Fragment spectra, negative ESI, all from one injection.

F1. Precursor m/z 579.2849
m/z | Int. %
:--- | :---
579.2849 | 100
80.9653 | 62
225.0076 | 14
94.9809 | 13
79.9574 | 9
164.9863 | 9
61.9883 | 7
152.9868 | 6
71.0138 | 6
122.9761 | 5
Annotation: Peaks explained: 225.0076 C6H9O7S-, 94.9809 CH3O3S-, 80.9653 HO3S-. Composition C27H47O11S-; not identified further. (p = 0.99). CE 27.5.

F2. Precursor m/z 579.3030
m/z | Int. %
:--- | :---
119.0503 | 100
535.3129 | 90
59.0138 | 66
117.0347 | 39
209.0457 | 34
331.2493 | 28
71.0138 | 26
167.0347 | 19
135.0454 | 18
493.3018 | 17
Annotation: The ion is best explained as C27H47O13-. CE 27.5.

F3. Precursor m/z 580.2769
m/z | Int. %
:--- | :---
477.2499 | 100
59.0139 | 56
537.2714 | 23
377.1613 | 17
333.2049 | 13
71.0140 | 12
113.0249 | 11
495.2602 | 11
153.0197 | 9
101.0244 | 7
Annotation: Ion C29H42NO11-, likely [M-H]- of C29H43NO11; structure open. (p = 0.86). CE 27.5.

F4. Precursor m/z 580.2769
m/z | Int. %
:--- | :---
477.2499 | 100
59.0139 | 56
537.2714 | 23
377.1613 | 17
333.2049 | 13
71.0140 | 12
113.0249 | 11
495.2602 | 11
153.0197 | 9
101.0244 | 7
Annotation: Peaks explained: 537.2714 C28H41O10-, 477.2499 C26H37O8-, 59.0139 C2H3O2-. Ion C29H42NO11-, likely [M-H]- of C29H43NO11; structure open. (p = 0.86). CE 27.5.

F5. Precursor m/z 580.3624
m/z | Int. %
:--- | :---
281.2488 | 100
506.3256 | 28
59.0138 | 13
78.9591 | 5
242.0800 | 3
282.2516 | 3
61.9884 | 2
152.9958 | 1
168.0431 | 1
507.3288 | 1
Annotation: Composition C28H55NO9P-; not identified further. (p = 1.00). CE 27.5.

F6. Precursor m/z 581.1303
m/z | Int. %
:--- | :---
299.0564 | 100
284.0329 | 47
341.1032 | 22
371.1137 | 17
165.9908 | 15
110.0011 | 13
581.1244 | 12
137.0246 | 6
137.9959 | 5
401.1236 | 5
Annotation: Assigned ions: 341.1032 C19H17O6-, 299.0564 C16H11O6-. Ion C29H25O13-, likely [M-H]- of C29H26O13; structure open. (p = 1.00). CE 27.5.
Structure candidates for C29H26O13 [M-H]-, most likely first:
  0.19 COc1c(OC2OC(COC(=O)c3ccc(O)cc3)C(O)C(O)C2O)cc2oc(-c3ccc(O)cc3)cc(=O)c2c1O (in silico)
  0.81 other

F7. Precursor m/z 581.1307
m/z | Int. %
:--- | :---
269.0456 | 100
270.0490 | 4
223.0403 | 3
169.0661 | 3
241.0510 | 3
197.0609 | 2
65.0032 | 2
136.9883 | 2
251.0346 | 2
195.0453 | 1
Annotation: Ion C29H25O13-, likely [M-H]- of C29H26O13; structure open. (p = 0.98). CE 27.5.

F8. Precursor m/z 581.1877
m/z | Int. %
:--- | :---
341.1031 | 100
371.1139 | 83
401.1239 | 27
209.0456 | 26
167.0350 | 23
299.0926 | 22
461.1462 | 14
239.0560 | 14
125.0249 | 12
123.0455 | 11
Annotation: Fragment formulas: 371.1139 C20H19O7-, 341.1031 C19H17O6-. Neutral formula C27H34O14 ([M-H]-); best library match 1-[2,4,6-Trihydroxy-3,5-bis(beta-D-glucopyranosyl)phenyl]-3-phenyl-1-propanone, SMILES O=C(CCc1ccccc1)c1c(O)c(C2OC(CO)C(O)C(O)C2O)c(O)c(C2OC(CO)C(O)C(O)C2O)c1O. Isomers are not excluded. CE 27.5.

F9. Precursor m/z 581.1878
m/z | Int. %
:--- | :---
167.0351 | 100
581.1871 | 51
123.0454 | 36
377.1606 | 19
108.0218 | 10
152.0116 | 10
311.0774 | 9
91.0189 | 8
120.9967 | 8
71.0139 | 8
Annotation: Main product ions: 167.0351 C8H7O4-, 123.0454 C7H7O2-. Ion C27H33O14-, likely [M-H]- of C27H34O14; structure open. (p = 0.98). CE 27.5.

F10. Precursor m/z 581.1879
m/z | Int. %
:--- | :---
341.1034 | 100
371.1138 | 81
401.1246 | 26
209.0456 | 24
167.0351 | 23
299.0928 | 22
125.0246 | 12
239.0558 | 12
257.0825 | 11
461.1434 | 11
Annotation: Neutral losses: C6H12O6 (a hexose) to 401.1246. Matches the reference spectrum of 1-[2,4,6-Trihydroxy-3,5-bis(beta-D-glucopyranosyl)phenyl]-3-phenyl-1-propanone. Formula C27H34O14, ion [M-H]-, structure O=C(CCc1ccccc1)c1c(O)c(C2OC(CO)C(O)C(O)C2O)c(O)c(C2OC(CO)C(O)C(O)C2O)c1O. CE 27.5.

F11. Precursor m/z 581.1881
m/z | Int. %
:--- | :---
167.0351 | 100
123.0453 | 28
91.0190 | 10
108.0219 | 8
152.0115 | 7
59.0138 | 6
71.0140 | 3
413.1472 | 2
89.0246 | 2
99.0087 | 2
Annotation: Fragment formulas: 167.0351 C8H7O4-, 123.0453 C7H7O2-, 59.0138 C2H3O2-. Ion C27H33O14-, likely [M-H]- of C27H34O14; structure open. (p = 0.99). CE 27.5.

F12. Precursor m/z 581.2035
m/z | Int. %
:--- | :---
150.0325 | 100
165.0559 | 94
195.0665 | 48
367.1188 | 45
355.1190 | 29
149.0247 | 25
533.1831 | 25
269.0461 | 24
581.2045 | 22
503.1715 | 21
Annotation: Assigned ions: 195.0665 C10H11O4-, 165.0559 C9H9O3-. Ion C31H33O11-, likely [M-H]- of C31H34O11; structure open. (p = 0.99). CE 27.5.
Structure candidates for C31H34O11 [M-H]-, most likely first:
  0.44 buddlenol A, COc1cc(C(O)C(CO)Oc2c(OC)cc(C3Oc4c(OC)cc(C=CC=O)cc4C3CO)cc2OC)ccc1O
  0.56 other

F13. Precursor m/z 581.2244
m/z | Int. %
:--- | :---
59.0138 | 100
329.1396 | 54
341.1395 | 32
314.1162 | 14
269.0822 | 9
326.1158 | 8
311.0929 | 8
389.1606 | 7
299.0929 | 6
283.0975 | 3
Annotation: Fragments: 341.1395 C20H21O5-, 329.1396 C19H21O5-, 269.0822 C16H13O4-, 59.0138 C2H3O2-. Best ion formula, uncertain: C28H37O13-. (p = 0.83). CE 27.5.

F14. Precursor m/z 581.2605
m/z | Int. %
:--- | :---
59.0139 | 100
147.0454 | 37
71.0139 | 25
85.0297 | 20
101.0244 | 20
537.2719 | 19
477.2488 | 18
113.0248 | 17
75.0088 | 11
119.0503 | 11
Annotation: Fragment formulas: 147.0454 C9H7O2-, 71.0139 C3H3O2-, 59.0139 C2H3O2-. Ion C29H41O12-, likely [M-H]- of C29H42O12; structure open. (p = 0.93). CE 27.5.

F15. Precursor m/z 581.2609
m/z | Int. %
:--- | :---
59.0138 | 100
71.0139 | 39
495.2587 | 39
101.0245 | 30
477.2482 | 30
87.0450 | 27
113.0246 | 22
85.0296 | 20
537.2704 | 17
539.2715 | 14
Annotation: Main product ions: 101.0245 C4H5O3-, 71.0139 C3H3O2-, 59.0138 C2H3O2-. Ion C29H41O12-, likely [M-H]- of C29H42O12; structure open. (p = 0.93). CE 27.5.

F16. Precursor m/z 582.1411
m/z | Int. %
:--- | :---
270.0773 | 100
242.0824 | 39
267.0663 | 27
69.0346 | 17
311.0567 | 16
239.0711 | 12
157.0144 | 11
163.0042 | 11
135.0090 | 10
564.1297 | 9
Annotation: Formula C32H25NO10 ([M-H]-), rings plus double bonds: 21. No structure assigned. CE 27.5.

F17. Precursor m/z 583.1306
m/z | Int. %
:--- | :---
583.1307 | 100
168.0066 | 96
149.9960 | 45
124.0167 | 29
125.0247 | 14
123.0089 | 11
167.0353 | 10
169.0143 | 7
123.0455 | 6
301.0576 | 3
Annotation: Ion C25H27O16-, likely [M-H]- of C25H28O16; structure open. (p = 1.00). CE 27.5.
Structure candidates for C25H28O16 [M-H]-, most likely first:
  0.13 COc1cc(C(=O)OCC2(O)COC(OC3C(Oc4cc(C(=O)O)c(O)cc4O)OCC(O)C3O)C2O)ccc1O (in silico)
  0.87 other

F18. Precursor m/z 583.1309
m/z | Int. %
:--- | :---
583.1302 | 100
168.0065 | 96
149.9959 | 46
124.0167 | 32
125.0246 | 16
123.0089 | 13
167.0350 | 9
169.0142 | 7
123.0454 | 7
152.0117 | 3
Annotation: Fragment formulas: 169.0142 C7H5O5-, 167.0350 C8H7O4-, 125.0246 C6H5O3-, 123.0454 C7H7O2-. Ion C25H27O16-, likely [M-H]- of C25H28O16; structure open. (p = 1.00). CE 27.5.
Structure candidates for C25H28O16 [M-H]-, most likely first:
  0.13 COc1cc(C(=O)OCC2(O)COC(OC3C(Oc4cc(C(=O)O)c(O)cc4O)OCC(O)C3O)C2O)ccc1O (in silico)
  0.87 other

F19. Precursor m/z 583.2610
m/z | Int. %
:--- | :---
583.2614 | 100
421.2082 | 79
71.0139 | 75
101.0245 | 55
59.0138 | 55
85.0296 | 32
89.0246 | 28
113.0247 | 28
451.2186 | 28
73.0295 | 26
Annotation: Fragments: 421.2082 C19H33O10-, 71.0139 C3H3O2-. Composition C25H43O15-; not identified further. (p = 1.00). CE 27.5.

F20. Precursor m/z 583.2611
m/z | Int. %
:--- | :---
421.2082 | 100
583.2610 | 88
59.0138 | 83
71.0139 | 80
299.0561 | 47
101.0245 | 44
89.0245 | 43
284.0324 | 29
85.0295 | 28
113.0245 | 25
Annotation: Main product ions: 421.2082 C19H33O10-, 299.0561 C16H11O6-, 101.0245 C4H5O3-, 89.0245 C3H5O3-, 71.0139 C3H3O2-, 59.0138 C2H3O2-. Composition C25H43O15-; not identified further. (p = 1.00). CE 27.5.

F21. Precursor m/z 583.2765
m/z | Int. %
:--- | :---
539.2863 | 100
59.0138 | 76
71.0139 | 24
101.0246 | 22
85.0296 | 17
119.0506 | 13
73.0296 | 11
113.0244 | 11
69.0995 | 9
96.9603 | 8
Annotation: Main product ions: 539.2863 C28H43O10-, 101.0246 C4H5O3-, 71.0139 C3H3O2-, 59.0138 C2H3O2-. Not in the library, but it fragments like a known compound (C=C1C(OC2OC(CO)C(O)C(O)C2O)CC2C(C)(C)C(O)CCC2(C)C1CCC(C)=CCOC(=O)CC(=O)O) offset by +13.9793 = +O -H2. Formula C29H44O12, [M-H]-. The formula is firmer than the structure. CE 27.5.

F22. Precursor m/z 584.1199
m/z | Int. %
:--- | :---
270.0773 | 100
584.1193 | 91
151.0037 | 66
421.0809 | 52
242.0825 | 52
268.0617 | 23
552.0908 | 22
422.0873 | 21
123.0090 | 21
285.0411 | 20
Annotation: Assigned ions: 422.0873 C22H16NO8-, 270.0773 C15H12NO4-, 268.0617 C15H10NO4-, 242.0825 C14H12NO3-. Ion C31H22NO11-, likely [M-H]- of C31H23NO11; structure open. (p = 0.96). CE 27.5.

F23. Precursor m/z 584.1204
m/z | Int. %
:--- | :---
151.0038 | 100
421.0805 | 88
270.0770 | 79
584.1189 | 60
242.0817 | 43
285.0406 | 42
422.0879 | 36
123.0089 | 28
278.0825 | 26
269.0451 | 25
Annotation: Main product ions: 422.0879 C22H16NO8-, 285.0406 C15H9O6-, 270.0770 C15H12NO4-, 242.0817 C14H12NO3-. Ion C31H22NO11-, likely [M-H]- of C31H23NO11; structure open. (p = 0.96). CE 27.5.

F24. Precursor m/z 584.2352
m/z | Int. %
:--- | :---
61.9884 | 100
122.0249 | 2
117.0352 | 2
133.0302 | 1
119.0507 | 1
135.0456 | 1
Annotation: The ion is best explained as C27H38NO13-. CE 27.5.

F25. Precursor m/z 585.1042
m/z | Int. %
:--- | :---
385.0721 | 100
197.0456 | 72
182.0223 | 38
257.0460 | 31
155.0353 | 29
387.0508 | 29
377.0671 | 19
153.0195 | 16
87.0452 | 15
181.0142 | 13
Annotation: Main product ions: 385.0721 C23H13O6-, 197.0456 C9H9O5-. Composition C31H21O12-; not identified further. (p = 0.97). CE 27.5.

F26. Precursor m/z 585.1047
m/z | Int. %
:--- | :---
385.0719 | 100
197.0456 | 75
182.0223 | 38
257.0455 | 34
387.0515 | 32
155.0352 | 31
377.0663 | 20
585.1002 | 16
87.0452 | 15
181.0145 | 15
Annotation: Composition C31H21O12-; not identified further. (p = 0.97). CE 27.5.

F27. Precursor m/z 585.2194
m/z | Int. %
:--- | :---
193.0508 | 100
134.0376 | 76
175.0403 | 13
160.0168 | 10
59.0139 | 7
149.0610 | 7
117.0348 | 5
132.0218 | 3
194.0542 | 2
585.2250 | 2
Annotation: Ion C27H37O14-, likely [M-H]- of C27H38O14; structure open. (p = 0.76). CE 27.5.

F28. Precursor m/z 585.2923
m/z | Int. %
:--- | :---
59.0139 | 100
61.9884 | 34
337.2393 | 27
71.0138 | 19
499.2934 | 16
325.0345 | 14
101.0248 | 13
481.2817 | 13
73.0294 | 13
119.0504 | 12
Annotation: Fragment formulas: 337.2393 C20H33O4-, 59.0139 C2H3O2-. Composition C29H45O12-; not identified further. (p = 1.00). CE 27.5.

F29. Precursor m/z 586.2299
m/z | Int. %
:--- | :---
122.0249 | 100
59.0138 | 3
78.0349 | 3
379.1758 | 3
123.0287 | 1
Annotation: Composition C30H36NO11-; not identified further. (p = 0.97). CE 27.5.

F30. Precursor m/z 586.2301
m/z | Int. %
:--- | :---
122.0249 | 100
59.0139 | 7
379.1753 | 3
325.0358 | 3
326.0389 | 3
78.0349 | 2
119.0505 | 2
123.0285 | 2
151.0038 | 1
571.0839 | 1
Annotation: Fragment formulas: 122.0249 C6H4NO2-, 59.0139 C2H3O2-. Composition C30H36NO11-; not identified further. (p = 0.97). CE 27.5.

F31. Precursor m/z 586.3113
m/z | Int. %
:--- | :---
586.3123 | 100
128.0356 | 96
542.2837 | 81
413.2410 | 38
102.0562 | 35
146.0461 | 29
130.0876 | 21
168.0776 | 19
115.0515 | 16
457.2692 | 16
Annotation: Fragment formulas: 542.2837 C24H40N5O9-, 168.0776 C7H10N3O2-, 146.0461 C5H8NO4-, 130.0876 C6H12NO2-, 128.0356 C5H6NO3-, 102.0562 C4H8NO2-. Ion C26H44N5O10-, likely [M-H]- of C26H45N5O10; structure open. (p = 0.98). CE 27.5.

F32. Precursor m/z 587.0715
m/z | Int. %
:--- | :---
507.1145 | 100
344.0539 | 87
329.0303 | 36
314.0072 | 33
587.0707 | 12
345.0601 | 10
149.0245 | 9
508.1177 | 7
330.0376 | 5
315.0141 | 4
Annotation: Peaks explained: 507.1145 C23H23O13-, 329.0303 C16H9O8-. Ion C23H23O16S-, likely [M-H]- of C23H24O16S; structure open. (p = 0.99). CE 27.5.

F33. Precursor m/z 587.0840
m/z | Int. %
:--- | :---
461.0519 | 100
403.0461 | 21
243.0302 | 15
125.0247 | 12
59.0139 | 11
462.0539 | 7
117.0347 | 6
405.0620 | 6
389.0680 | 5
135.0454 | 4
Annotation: Main product ions: 461.0519 C24H13O10-, 243.0302 C13H7O5-, 125.0247 C6H5O3-, 59.0139 C2H3O2-. Ion C30H19O13-, likely [M-H]- of C30H20O13; structure open. (p = 0.99). CE 27.5.

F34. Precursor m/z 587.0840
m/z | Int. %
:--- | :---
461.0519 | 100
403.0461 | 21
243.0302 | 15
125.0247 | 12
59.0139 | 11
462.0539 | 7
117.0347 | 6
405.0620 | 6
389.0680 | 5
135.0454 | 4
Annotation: Peaks explained: 461.0519 C24H13O10-, 243.0302 C13H7O5-, 125.0247 C6H5O3-, 59.0139 C2H3O2-. Ion C30H19O13-, likely [M-H]- of C30H20O13; structure open. (p = 0.99). CE 27.5.

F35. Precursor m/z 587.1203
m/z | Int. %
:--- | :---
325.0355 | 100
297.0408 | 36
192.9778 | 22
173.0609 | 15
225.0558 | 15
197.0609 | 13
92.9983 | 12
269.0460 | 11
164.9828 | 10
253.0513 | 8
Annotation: Peaks explained: 325.0355 C17H9O7-, 297.0408 C16H9O6-, 269.0460 C15H9O5-, 225.0558 C14H9O3-, 197.0609 C13H9O2-, 173.0609 C11H9O2-. Ion C31H23O12-, likely [M-H]- of C31H24O12; structure open. (p = 0.92). CE 27.5.

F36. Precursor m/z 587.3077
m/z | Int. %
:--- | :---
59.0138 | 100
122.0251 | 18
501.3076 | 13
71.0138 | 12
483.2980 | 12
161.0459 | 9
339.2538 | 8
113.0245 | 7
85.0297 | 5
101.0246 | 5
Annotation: Peaks explained: 501.3076 C26H45O9-, 483.2980 C26H43O8-, 71.0138 C3H3O2-, 59.0138 C2H3O2-. Level 3: related to the [M-H]- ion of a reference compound, C=C1C(OC2OC(CO)C(O)C(O)C2O)CC2C(C)(C)C(O)CCC2(C)C1CCC(C)=CCOC(=O)CC(=O)O, with +H2O (+18.0106 Da). That gives C29H47O12-. Likely change: water added: a hydrated form, or a less dehydrated ion of the same compound. The scaffold is a hypothesis. CE 27.5.

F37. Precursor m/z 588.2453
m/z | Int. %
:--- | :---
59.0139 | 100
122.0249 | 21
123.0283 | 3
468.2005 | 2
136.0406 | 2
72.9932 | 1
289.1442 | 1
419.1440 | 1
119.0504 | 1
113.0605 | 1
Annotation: Fragment formulas: 122.0249 C6H4NO2-, 59.0139 C2H3O2-. Best ion formula, uncertain: C30H38NO11-. (p = 0.72). CE 27.5.

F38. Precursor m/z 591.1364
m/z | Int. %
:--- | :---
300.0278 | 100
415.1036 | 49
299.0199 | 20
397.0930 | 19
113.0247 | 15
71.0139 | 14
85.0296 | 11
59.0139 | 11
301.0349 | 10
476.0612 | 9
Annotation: Peaks explained: 415.1036 C21H19O9-, 397.0930 C21H17O8-, 113.0247 C5H5O3-, 85.0296 C4H5O2-, 71.0139 C3H3O2-, 59.0139 C2H3O2-. Ion C27H27O15-, likely [M-H]- of C27H28O15; structure open. (p = 0.99). CE 27.5.

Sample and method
Organism listed for the study: Scutellaria barbata
Mass spectrometer: Q Exactive
Data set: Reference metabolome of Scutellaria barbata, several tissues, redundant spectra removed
